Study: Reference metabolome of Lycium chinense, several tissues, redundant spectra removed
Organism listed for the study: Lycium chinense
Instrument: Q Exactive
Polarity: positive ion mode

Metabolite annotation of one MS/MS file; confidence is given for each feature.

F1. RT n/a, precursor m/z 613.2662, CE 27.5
(613.2660 100) (C34H37N4O7+ (precursor)),(541.2817 84) (C32H37N4O4+ (C2O3 lost)),(523.2715 24) (C32H35N4O3+ (C2H2O4 lost)),(569.2772 20) (C33H37N4O5+ (CO2 lost)),(439.2131 14),(551.2657 12) (C33H35N4O4+ (CH2O3 lost)),(81.0706 11) (C6H9+),(93.0706 11) (C7H9+),
(95.0862 10) (C7H11+),(79.0550 9) (C6H7+),(105.0704 9) (C8H9+),(67.0552 9) (C5H7+),(526.2610 9) (C33H36NO5+ (CHN3O2 lost)),(119.0857 7) (C9H11+),(91.0549 7) (C7H7+),(421.2007 7),
(552.2435 6),(107.0858 6) (C8H11+),(85.0291 5) (C4H5O2+),(145.1015 5) (C11H13+),(121.1016 5) (C9H13+),(595.2535 5),(475.2092 5),(437.2403 4),
(109.1018 4) (C8H13+),(131.0858 4) (C10H11+),(491.2486 4),(71.0500 4) (C4H7O+)
Result: C34H37N4O7+; most likely C34H36N4O7 as [M+H]+. No structure assigned. Estimated probability 0.98.

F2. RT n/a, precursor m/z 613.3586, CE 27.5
(85.0291 100) (C4H5O2+),(81.0706 51) (C6H9+),(271.2424 49) (C20H31+),(95.0861 36) (C7H11+),(105.0704 33) (C8H9+),(93.0705 31) (C7H9+),(107.0860 31) (C8H11+),(119.0859 31) (C9H11+),
(69.0344 30) (C4H5O+),(121.1017 29) (C9H13+),(97.0291 29) (C5H5O2+),(109.1017 27) (C8H13+),(145.0497 26) (C6H9O4+),(145.1015 24) (C11H13+),(127.0394 24) (C6H7O3+),(289.2530 23) (C20H33O+),
(161.1329 22) (C12H17+),(159.1169 21) (C12H15+),(147.1170 20) (C11H15+),(133.1014 19) (C10H13+),(201.1641 18) (C15H21+),(135.1172 17) (C10H15+),(67.0551 16) (C5H7+),(149.1327 16) (C11H17+),
(79.0550 15) (C6H7+),(69.0707 14) (C5H9+),(173.1329 14) (C13H17+),(81.0344 14) (C5H5O+)
Result: Ion formula C32H53O11+; adduct and structure open. Class: Prenol lipids. Estimated probability 0.99.

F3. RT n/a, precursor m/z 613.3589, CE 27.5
(85.0291 100) (C4H5O2+),(81.0706 92) (C6H9+),(71.0500 70) (C4H7O+),(95.0861 68) (C7H11+),(93.0705 43) (C7H9+),(107.0860 39) (C8H11+),(105.0704 33) (C8H9+),(269.2266 32) (C20H29+),
(121.1016 30) (C9H13+),(109.1016 29) (C8H13+),(119.0859 26) (C9H11+),(149.1326 24) (C11H17+),(67.0551 23) (C5H7+),(287.2370 23) (C20H31O+),(129.0549 23) (C6H9O3+),(79.0550 23) (C6H7+),
(135.1170 21) (C10H15+),(91.0548 19) (C7H7+),(159.1170 18) (C12H15+),(133.1014 18) (C10H13+),(145.1014 17) (C11H13+),(147.1171 16) (C11H15+),(57.0344 14) (C3H5O+),(213.1640 14) (C16H21+),
(131.0858 14) (C10H11+),(69.0707 12) (C5H9+),(55.0552 12) (C4H7+),(109.0654 11) (C7H9O+)
Result: Ion formula C32H53O11+; adduct and structure open. Class: Prenol lipids. Estimated probability 0.98.

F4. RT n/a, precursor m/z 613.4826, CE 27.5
(613.4828 100) (C39H65O5+ (precursor)),(81.0706 58) (C6H9+),(67.0551 53) (C5H7+),(95.0861 47) (C7H11+),(93.0705 39) (C7H9+),(79.0549 34) (C6H7+),(91.0548 28) (C7H7+),(105.0704 26) (C8H9+),
(119.0858 24) (C9H11+),(107.0861 24) (C8H11+),(109.1017 24) (C8H13+),(131.0858 21) (C10H11+),(55.0552 19) (C4H7+),(145.1012 18) (C11H13+),(121.1016 17) (C9H13+),(133.1015 17) (C10H13+),
(69.0708 17) (C5H9+),(147.1169 16) (C11H15+),(335.2575 16),(595.4741 14) (C39H63O4+ (H2O lost)),(159.1172 14) (C12H15+),(135.1171 13) (C10H15+),(261.2213 11) (C18H29O+),(123.1173 11) (C9H15+),
(117.0701 11) (C9H9+),(161.1328 11) (C12H17+),(83.0862 10) (C6H11+),(173.1326 10) (C13H17+)
Result: C39H65O5+; most likely C39H64O5 as [M+H]+. No structure assigned. Estimated probability 0.98.

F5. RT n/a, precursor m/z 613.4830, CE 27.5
(613.4833 100) (C39H65O5+ (precursor)),(81.0706 71) (C6H9+),(67.0551 68) (C5H7+),(95.0861 52) (C7H11+),(93.0705 47) (C7H9+),(79.0550 40) (C6H7+),(91.0549 31) (C7H7+),(109.1016 29) (C8H13+),
(105.0704 28) (C8H9+),(107.0860 27) (C8H11+),(119.0859 26) (C9H11+),(69.0707 24) (C5H9+),(55.0551 22) (C4H7+),(133.1014 22) (C10H13+),(121.1015 21) (C9H13+),(131.0859 21) (C10H11+),
(145.1013 20) (C11H13+),(147.1171 18) (C11H15+),(135.1170 16) (C10H15+),(159.1170 15) (C12H15+),(83.0862 13) (C6H11+),(161.1327 12) (C12H17+),(335.2581 12) (C21H35O3+),(117.0702 12) (C9H9+),
(149.1327 11) (C11H17+),(123.1171 11) (C9H15+),(277.2171 10) (C18H29O2+),(261.2216 9) (C18H29O+)
Result: C39H65O5+; most likely C39H64O5 as [M+H]+. No structure assigned. Estimated probability 0.98.

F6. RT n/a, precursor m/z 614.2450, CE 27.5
(131.0493 100) (C9H7O+),(103.0547 27) (C8H7+),(142.0864 16) (C7H12NO2+),(160.0971 10) (C7H14NO3+),(293.1019 9) (C15H17O6+),(149.0599 8) (C9H9O2+),(125.0600 7) (C7H9O2+),(275.0916 7) (C15H15O5+),
(81.0343 5) (C5H5O+),(85.0291 4) (C4H5O2+)
Result: Ion formula C28H40NO14+; adduct and structure open. Estimated probability 0.97.

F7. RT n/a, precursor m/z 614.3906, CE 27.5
(85.0291 100) (C4H5O2+),(71.0500 77) (C4H7O+),(129.0549 35) (C6H9O3+),(81.0706 32) (C6H9+),(107.0861 24) (C8H11+),(95.0861 22) (C7H11+),(109.1017 21) (C8H13+),(93.0706 20) (C7H9+),
(119.0859 20) (C9H11+),(147.0652 18) (C6H11O4+),(121.1014 17) (C9H13+),(105.0704 16) (C8H9+),(271.2424 13) (C20H31+),(67.0551 12) (C5H7+),(147.1170 10) (C11H15+),(57.0345 9) (C3H5O+),
(149.1327 9) (C11H17+),(161.1328 9) (C12H17+),(91.0547 9) (C7H7+),(79.0550 9) (C6H7+),(159.1171 9) (C12H15+),(69.0707 8) (C5H9+),(133.1016 8) (C10H13+),(55.0552 8) (C4H7+),
(177.1642 8) (C13H21+),(135.1170 7) (C10H15+),(83.0497 7) (C5H7O+),(215.1803 7) (C16H23+)
Result: C32H56NO10+; most likely C32H52O10 as [M+NH4]+. No structure assigned. Estimated probability 1.00.

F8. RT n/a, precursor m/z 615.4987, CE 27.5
(615.4988 100) (C39H67O5+ (precursor)),(81.0706 59) (C6H9+),(67.0551 58) (C5H7+),(95.0861 50) (C7H11+),(93.0705 39) (C7H9+),(79.0549 33) (C6H7+),(69.0707 26) (C5H9+),(107.0860 26) (C8H11+),
(105.0704 25) (C8H9+),(55.0552 24) (C4H7+),(109.1017 23) (C8H13+),(119.0859 22) (C9H11+),(91.0548 20) (C7H7+),(121.1013 19) (C9H13+),(133.1012 17) (C10H13+),(131.0858 16) (C10H11+),
(147.1167 15) (C11H15+),(83.0863 14) (C6H11+),(135.1170 13) (C10H15+),(597.4868 13),(145.1016 12) (C11H13+),(337.2730 11),(159.1168 11) (C12H15+),(335.2591 9) (C21H35O3+),
(123.1172 9) (C9H15+),(161.1333 8) (C12H17+),(149.1323 8) (C11H17+),(261.2211 8) (C18H29O+)
Result: C39H67O5+; most likely C39H66O5 as [M+H]+. No structure assigned. Class: Glycerolipids. Estimated probability 0.95.
